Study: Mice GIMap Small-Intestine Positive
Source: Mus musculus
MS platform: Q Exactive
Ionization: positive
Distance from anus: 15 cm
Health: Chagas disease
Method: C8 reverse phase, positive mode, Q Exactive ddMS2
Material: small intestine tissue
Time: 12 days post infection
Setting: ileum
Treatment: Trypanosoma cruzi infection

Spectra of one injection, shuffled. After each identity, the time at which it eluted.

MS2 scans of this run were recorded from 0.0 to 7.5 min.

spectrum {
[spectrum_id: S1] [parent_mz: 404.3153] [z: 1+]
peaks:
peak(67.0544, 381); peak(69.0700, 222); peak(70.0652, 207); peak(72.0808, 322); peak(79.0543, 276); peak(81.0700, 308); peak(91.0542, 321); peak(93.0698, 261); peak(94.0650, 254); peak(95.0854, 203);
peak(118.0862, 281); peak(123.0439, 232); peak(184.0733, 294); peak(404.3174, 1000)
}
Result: Formula only (level 4): ion C25H42NO3+; adduct uncertain. Observed at 222 s.
Assigned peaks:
  67.0544: C5H7+
  69.0700: C5H9+
  70.0652: C4H8N+
  72.0808: C4H10N+
  79.0543: C6H7+
  81.0700: C6H9+
  91.0542: C7H7+
  93.0698: C7H9+
  94.0650: C6H8N+
  95.0854: C7H11+
  118.0862: C5H12NO2+
  123.0439: C7H7O2+
  404.3174: precursor

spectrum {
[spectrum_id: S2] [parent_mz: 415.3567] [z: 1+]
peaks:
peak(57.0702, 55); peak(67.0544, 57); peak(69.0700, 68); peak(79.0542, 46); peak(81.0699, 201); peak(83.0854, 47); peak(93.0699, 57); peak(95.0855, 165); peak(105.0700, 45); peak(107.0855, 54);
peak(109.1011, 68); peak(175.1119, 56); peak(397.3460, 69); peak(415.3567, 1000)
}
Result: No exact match. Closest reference: cholestan-6-oxo-3,5-diol (LMST01010126), CC(C)CCCC(C)C1CCC2C3CC(=O)C4(O)CC(O)CCC4(C)C3CCC12C ([M+H-H2O]+ 401.3414), shifted by +14.0157 (+CH2). 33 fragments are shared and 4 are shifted. Ion formula C28H47O2+. Likely change: one more CH2 (methylated form or homolog). The link is tentative. Observed at 212 s.
Assigned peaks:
  57.0702: C4H9+
  67.0544: C5H7+
  69.0700: C5H9+
  81.0699: C6H9+
  83.0854: C6H11+
  93.0699: C7H9+
  95.0855: C7H11+
  105.0700: C8H9+
  107.0855: C8H11+
  109.1011: C8H13+
  175.1119: C12H15O+
  397.3460: C28H45O+ (H2O lost)
  415.3567: precursor

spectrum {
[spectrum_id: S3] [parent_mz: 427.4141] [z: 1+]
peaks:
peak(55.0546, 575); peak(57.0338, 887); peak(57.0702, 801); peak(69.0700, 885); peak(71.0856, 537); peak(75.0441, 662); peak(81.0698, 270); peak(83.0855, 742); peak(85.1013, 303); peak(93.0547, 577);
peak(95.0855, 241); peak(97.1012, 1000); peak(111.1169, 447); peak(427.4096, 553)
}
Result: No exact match. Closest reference: MG 24:1 ([M+H]+ 441.3938), shifted by -13.9793 (+H2 -O). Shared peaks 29, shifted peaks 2. Likely C27H54O3, observed as [M+H]+. The scaffold is a hypothesis. Observed at 240 s.
Assigned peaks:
  55.0546: C4H7+
  57.0338: C3H5O+
  57.0702: C4H9+
  69.0700: C5H9+
  71.0856: C5H11+
  81.0698: C6H9+
  83.0855: C6H11+
  85.1013: C6H13+
  95.0855: C7H11+
  97.1012: C7H13+
  111.1169: C8H15+
  427.4096: precursor

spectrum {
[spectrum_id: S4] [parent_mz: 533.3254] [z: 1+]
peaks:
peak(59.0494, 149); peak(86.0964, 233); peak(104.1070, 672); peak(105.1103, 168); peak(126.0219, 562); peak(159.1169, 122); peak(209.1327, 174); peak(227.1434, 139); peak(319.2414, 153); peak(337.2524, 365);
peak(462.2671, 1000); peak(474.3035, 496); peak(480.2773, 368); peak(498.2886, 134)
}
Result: Level 3: C26H45NO7S | [M+NH4]+ | Taurocholic acid or isomer | CC(CCC(=O)NCCS(=O)(=O)O)C1CCC2C3C(O)CC4CC(O)CCC4(C)C3CC(O)C12C. Class: Lipids and lipid-like molecules / Steroids and steroid derivatives. Observed at 199 s.
Assigned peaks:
  126.0219: C2H8NO3S+
  159.1169: C12H15+
  227.1434: C16H19O+
  462.2671: C26H40NO4S+ (H9NO3 lost)
  480.2773: C26H42NO5S+ (2 H2O + NH3 lost)
  498.2886: C26H44NO6S+ (H2O + NH3 lost)

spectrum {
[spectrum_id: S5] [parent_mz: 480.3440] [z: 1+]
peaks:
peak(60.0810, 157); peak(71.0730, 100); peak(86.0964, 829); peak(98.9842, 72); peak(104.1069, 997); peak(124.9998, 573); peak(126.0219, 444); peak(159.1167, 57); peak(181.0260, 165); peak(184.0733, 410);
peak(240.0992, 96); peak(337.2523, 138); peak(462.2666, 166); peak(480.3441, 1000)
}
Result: Likely formula C24H50NO6P ([M+H]+, ion C24H51NO6P+). Likely class: Glycerophospholipids. Confidence 0.90. Observed at 179 s.
Assigned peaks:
  60.0810: C3H10N+
  86.0964: C5H12N+
  98.9842: H4O4P+
  104.1069: C5H14NO+
  124.9998: C2H6O4P+
  159.1167: C12H15+
  181.0260: C5H10O5P+
  184.0733: C5H15NO4P+
  240.0992: C8H19NO5P+
  480.3441: precursor

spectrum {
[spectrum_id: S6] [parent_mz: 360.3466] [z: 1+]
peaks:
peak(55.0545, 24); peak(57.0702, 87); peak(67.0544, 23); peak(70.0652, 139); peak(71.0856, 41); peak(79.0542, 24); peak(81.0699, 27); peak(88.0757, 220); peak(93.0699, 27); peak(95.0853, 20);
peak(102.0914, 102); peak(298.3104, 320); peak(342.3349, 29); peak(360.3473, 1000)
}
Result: Formula only (level 4): ion C21H46NO3+; adduct uncertain. Observed at 170 s.
Assigned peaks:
  55.0545: C4H7+
  57.0702: C4H9+
  67.0544: C5H7+
  70.0652: C4H8N+
  71.0856: C5H11+
  79.0542: C6H7+
  81.0699: C6H9+
  88.0757: C4H10NO+
  93.0699: C7H9+
  95.0853: C7H11+
  102.0914: C5H12NO+
  298.3104: C19H40NO+ (C2H6O2 lost)
  360.3473: precursor

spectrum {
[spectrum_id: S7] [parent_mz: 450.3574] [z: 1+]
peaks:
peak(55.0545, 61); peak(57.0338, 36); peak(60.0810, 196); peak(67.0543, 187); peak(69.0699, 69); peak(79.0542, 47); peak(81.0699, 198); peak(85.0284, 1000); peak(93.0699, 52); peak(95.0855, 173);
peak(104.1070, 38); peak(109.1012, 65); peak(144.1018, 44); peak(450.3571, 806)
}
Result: Lipid: CAR 20:3 (C27H47NO4, [M+H]+). The chain is known only by its carbons and double bonds. Observed at 176 s.
Assigned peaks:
  55.0545: C4H7+
  60.0810: C3H10N+
  67.0543: C5H7+
  69.0699: C5H9+
  79.0542: C6H7+
  81.0699: C6H9+
  85.0284: C4H5O2+
  93.0699: C7H9+
  95.0855: C7H11+
  109.1012: C8H13+
  144.1018: C7H14NO2+
  450.3571: precursor

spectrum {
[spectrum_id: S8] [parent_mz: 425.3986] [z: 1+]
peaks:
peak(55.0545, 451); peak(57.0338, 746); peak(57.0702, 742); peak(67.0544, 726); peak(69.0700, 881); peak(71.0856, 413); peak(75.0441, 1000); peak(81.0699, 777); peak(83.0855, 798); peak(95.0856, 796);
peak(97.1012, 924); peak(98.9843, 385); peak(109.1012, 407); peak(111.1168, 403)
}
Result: Likely formula C27H52O3 ([M+H]+, ion C27H53O3+). Confidence 0.77. Observed at 228 s.
Assigned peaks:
  55.0545: C4H7+
  57.0338: C3H5O+
  57.0702: C4H9+
  67.0544: C5H7+
  69.0700: C5H9+
  71.0856: C5H11+
  75.0441: C3H7O2+
  81.0699: C6H9+
  83.0855: C6H11+
  95.0856: C7H11+
  97.1012: C7H13+
  109.1012: C8H13+
  111.1168: C8H15+

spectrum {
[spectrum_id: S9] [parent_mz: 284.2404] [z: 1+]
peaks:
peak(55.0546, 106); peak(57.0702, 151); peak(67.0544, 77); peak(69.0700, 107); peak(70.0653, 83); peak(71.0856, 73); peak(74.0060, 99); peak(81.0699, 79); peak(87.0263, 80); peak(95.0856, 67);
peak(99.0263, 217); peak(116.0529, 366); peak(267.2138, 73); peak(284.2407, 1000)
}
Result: C17H34NS+ fits the precursor and fragments; [M+H]+ of C17H33NS. Structure not assigned. Observed at 218 s.
Assigned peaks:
  55.0546: C4H7+
  57.0702: C4H9+
  67.0544: C5H7+
  69.0700: C5H9+
  70.0653: C4H8N+
  71.0856: C5H11+
  74.0060: C2H4NS+
  81.0699: C6H9+
  87.0263: C4H7S+ (C13H27N lost)
  95.0856: C7H11+ (C10H23NS lost)
  99.0263: C5H7S+ (C12H27N lost)
  116.0529: C5H10NS+ (C12H24 lost)
  267.2138: C17H31S+ (NH3 lost)
  284.2407: precursor

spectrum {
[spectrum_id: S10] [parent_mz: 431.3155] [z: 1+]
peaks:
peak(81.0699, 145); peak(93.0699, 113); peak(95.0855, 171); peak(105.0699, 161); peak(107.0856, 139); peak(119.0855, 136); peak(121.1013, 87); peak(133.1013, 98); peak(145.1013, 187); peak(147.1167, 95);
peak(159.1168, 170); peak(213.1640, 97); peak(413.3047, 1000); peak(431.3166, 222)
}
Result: The ion is C27H43O4+. Likely class: Steroids and steroid derivatives. Confidence 1.00. Observed at 166 s.
Assigned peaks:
  81.0699: C6H9+
  93.0699: C7H9+
  95.0855: C7H11+
  105.0699: C8H9+
  107.0856: C8H11+
  119.0855: C9H11+
  121.1013: C9H13+
  133.1013: C10H13+
  145.1013: C11H13+
  147.1167: C11H15+
  159.1168: C12H15+
  213.1640: C16H21+
  413.3047: C27H41O3+ (H2O lost)
  431.3166: precursor

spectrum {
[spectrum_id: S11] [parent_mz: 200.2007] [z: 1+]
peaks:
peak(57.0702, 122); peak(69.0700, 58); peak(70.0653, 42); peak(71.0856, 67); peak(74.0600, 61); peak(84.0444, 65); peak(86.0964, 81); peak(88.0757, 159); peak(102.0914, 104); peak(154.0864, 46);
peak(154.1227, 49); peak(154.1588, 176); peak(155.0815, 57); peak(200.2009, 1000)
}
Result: Likely formula C12H25NO ([M+H]+, ion C12H26NO+). Confidence 0.98. Observed at 176 s.
Assigned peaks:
  57.0702: C4H9+ (C8H17NO lost)
  69.0700: C5H9+ (C7H17NO lost)
  70.0653: C4H8N+ (C8H18O lost)
  71.0856: C5H11+ (C7H15NO lost)
  74.0600: C3H8NO+ (C9H18 lost)
  86.0964: C5H12N+ (C7H14O lost)
  88.0757: C4H10NO+ (C8H16 lost)
  102.0914: C5H12NO+ (C7H14 lost)
  154.1588: C10H20N+ (C2H6O lost)
  200.2009: precursor
Chance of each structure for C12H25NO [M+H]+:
  Dodecanamide, CCCCCCCCCCCC(N)=O, p=44%
  not listed, p=56%

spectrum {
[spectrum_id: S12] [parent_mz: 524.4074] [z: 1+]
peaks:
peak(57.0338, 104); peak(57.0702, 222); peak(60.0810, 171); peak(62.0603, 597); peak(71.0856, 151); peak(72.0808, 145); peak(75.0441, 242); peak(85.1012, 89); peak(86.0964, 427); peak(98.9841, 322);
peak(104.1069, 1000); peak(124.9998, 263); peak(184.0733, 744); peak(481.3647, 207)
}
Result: The ion is C27H59NO6P+. Likely class: Glycerophospholipids. Confidence 0.97. Observed at 207 s.
Assigned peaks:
  57.0338: C3H5O+
  57.0702: C4H9+
  60.0810: C3H10N+
  62.0603: C2H8NO+
  71.0856: C5H11+
  72.0808: C4H10N+
  75.0441: C3H7O2+
  85.1012: C6H13+
  86.0964: C5H12N+
  98.9841: H4O4P+
  104.1069: C5H14NO+
  124.9998: C2H6O4P+
  184.0733: C5H15NO4P+
  481.3647: C25H54O6P+ (C2H5N lost)

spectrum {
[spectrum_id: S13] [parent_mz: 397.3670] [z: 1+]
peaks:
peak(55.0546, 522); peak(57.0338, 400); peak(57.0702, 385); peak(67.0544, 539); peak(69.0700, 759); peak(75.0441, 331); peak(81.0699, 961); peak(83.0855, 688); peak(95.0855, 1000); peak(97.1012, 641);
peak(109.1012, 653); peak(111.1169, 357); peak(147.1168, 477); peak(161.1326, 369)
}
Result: The ion is C25H49O3+. Confidence 1.00. Observed at 215 s.
Assigned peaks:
  55.0546: C4H7+
  57.0338: C3H5O+
  57.0702: C4H9+
  67.0544: C5H7+
  69.0700: C5H9+
  75.0441: C3H7O2+
  81.0699: C6H9+
  83.0855: C6H11+
  95.0855: C7H11+
  97.1012: C7H13+
  109.1012: C8H13+
  111.1169: C8H15+
  147.1168: C11H15+
  161.1326: C12H17+

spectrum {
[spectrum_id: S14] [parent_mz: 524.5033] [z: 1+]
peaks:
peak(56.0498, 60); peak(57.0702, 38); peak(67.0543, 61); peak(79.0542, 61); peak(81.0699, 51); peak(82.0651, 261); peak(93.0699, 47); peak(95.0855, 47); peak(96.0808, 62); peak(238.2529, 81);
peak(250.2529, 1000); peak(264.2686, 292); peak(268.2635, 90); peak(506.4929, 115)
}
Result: Likely formula C33H65NO3 ([M+H]+, ion C33H66NO3+). Confidence 0.95. Observed at 245 s.
Assigned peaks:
  56.0498: C3H6N+
  67.0543: C5H7+
  79.0542: C6H7+
  81.0699: C6H9+
  82.0651: C5H8N+
  93.0699: C7H9+
  95.0855: C7H11+
  96.0808: C6H10N+
  238.2529: C16H32N+
  250.2529: C17H32N+
  264.2686: C18H34N+
  268.2635: C17H34NO+
  506.4929: C33H64NO2+ (H2O lost)

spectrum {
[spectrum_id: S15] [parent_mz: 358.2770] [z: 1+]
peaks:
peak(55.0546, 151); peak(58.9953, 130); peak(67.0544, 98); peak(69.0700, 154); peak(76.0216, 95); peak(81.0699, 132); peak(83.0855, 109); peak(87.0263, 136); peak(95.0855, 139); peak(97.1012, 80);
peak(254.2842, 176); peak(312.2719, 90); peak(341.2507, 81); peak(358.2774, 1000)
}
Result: Likely formula C20H39NO2S ([M+H]+, ion C20H40NO2S+). Likely class: Carboxylic acids and derivatives. Confidence 0.93. Observed at 195 s.
Assigned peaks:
  55.0546: C4H7+
  58.9953: C2H3S+
  67.0544: C5H7+
  69.0700: C5H9+
  76.0216: C2H6NS+
  81.0699: C6H9+
  83.0855: C6H11+
  87.0263: C4H7S+
  95.0855: C7H11+
  97.1012: C7H13+
  254.2842: C17H36N+ (C3H4O2S lost)
  312.2719: C19H38NS+ (CH2O2 lost)
  341.2507: C20H37O2S+ (NH3 lost)
  358.2774: precursor
Chance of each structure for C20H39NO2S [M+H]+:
  CCCCCCCCCCCCCCCCC1NC(C(=O)O)CS1 (in silico), p=23%
  not listed, p=77%

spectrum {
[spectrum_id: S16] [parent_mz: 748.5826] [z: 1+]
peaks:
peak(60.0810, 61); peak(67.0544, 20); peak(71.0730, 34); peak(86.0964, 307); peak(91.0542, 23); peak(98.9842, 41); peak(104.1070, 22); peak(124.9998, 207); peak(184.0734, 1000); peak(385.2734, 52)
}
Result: Lipid: PC 33:0 (C41H82NO8P, [M+H]+). Observed at 222 s.
Assigned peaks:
  60.0810: C3H10N+
  86.0964: C5H12N+
  98.9842: H4O4P+
  124.9998: C2H6O4P+
  184.0734: C5H15NO4P+
  385.2734: C25H37O3+

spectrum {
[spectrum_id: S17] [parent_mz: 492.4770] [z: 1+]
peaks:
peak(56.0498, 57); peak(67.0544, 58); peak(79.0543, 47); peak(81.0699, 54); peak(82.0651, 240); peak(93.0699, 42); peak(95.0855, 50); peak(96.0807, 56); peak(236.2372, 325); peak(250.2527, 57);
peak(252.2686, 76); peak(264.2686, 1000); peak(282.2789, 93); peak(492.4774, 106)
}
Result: ceramide; Cer 32:1;O2; C32H63NO3; [M+H-H2O]+. Observed at 241 s.
Assigned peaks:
  56.0498: C3H6N+
  67.0544: C5H7+
  79.0543: C6H7+
  81.0699: C6H9+
  82.0651: C5H8N+
  93.0699: C7H9+
  95.0855: C7H11+
  96.0807: C6H10N+
  236.2372: C16H30N+
  250.2527: C17H32N+
  252.2686: C17H34N+
  264.2686: C18H34N+
  282.2789: C18H36NO+
  492.4774: precursor

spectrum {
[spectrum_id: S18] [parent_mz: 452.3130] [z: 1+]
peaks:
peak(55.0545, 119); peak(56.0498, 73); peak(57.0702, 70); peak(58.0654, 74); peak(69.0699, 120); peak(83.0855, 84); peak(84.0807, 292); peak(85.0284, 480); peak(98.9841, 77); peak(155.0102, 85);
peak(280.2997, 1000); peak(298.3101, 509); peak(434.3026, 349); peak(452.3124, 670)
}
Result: Lipid LPE O-17:1 (C22H46NO6P, [M+H]+); chains and positions are not fixed. Confidence 0.95. Observed at 182 s.
Assigned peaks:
  55.0545: C4H7+
  56.0498: C3H6N+
  57.0702: C4H9+
  58.0654: C3H8N+
  69.0699: C5H9+
  83.0855: C6H11+
  84.0807: C5H10N+
  85.0284: C4H5O2+
  98.9841: H4O4P+
  155.0102: C3H8O5P+
  280.2997: C19H38N+ (C3H9O6P lost)
  298.3101: C19H40NO+ (C3H7O5P lost)
  434.3026: C22H45NO5P+ (H2O lost)
  452.3124: precursor

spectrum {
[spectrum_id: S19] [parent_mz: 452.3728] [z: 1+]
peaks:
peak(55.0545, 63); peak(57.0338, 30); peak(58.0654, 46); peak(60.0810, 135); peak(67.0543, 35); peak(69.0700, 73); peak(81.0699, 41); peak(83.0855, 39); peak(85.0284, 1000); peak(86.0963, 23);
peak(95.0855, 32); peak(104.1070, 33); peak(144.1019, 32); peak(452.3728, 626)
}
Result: The ion is C27H50NO4+. Likely class: Fatty Acyls. Confidence 1.00. Observed at 179 s.
Assigned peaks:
  55.0545: C4H7+
  58.0654: C3H8N+
  60.0810: C3H10N+
  69.0700: C5H9+
  81.0699: C6H9+
  85.0284: C4H5O2+
  452.3728: precursor

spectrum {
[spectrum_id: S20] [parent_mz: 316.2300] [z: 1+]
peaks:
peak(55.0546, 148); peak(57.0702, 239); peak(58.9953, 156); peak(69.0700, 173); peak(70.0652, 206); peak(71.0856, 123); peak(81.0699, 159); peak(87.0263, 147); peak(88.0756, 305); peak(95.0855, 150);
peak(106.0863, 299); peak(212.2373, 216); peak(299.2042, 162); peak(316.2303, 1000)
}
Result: Ion formula probably C17H34NO2S+. Confidence 0.54. Observed at 182 s.
Assigned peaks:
  55.0546: C4H7+
  57.0702: C4H9+
  58.9953: C2H3S+
  69.0700: C5H9+
  70.0652: C4H8N+
  71.0856: C5H11+
  81.0699: C6H9+
  87.0263: C4H7S+
  88.0756: C4H10NO+
  95.0855: C7H11+
  106.0863: C4H12NO2+
  212.2373: C14H30N+ (C3H4O2S lost)
  299.2042: C17H31O2S+ (NH3 lost)
  316.2303: precursor
Chance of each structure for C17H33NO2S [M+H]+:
  2-tridecyl-1,3-thiazolidine-4-carboxylic acid, CCCCCCCCCCCCCC1NC(C(=O)O)CS1, p=45%
  not listed, p=55%
